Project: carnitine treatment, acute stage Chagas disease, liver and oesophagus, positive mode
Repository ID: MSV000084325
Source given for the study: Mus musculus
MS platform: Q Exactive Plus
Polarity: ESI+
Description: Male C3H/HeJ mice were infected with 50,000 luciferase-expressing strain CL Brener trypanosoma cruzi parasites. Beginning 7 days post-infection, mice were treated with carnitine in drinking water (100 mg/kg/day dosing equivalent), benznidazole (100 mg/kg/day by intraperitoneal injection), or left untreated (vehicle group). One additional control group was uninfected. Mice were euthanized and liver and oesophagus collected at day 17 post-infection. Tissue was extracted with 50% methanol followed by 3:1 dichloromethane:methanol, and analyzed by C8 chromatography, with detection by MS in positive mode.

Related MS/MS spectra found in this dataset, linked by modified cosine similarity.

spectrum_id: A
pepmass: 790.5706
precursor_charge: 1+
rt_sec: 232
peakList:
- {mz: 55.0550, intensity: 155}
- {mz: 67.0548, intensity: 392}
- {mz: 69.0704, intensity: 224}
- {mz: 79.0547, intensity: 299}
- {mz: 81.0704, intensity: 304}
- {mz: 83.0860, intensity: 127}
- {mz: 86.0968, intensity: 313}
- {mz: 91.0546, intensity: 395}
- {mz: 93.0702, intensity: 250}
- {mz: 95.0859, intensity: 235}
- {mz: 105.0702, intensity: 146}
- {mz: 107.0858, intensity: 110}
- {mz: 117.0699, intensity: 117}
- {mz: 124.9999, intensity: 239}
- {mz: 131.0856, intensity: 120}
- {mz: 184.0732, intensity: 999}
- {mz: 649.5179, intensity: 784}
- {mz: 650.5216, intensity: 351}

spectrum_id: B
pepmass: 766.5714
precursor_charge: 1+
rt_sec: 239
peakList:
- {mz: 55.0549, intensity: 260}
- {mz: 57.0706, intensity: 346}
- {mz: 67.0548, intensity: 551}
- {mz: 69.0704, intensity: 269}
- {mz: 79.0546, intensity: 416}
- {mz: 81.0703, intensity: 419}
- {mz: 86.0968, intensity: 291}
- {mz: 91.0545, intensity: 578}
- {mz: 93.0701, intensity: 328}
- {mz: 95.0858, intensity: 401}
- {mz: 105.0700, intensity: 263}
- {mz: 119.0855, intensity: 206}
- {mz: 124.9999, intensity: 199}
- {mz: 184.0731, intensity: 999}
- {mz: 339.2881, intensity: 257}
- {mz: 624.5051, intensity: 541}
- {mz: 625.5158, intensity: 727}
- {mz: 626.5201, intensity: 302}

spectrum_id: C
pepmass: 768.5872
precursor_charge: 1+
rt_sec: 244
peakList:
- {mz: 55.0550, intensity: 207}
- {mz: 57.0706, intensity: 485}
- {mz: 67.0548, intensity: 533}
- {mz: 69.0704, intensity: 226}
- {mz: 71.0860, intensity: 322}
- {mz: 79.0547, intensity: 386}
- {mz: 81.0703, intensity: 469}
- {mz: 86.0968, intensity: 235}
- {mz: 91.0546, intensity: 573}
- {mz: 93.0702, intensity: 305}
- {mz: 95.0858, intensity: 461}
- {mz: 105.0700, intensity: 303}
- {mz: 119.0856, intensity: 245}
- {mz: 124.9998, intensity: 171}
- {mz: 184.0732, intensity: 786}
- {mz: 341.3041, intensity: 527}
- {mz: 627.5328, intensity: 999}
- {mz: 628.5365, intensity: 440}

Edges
C vs B: delta m/z 2.0158, +H2
A vs B: delta m/z 23.9992, +C2

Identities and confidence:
C: Lipid: PC O-36:4 (C44H82NO7P, [M+H]+). Sum composition; the individual chains are not resolved.
B: ether phosphatidylcholine; PC O-36:5; C44H80NO7P; [M+H]+.
A: Level 3: PC O-38:7 | C46H80NO7P | [M+H]+. Sum composition; the individual chains are not resolved.
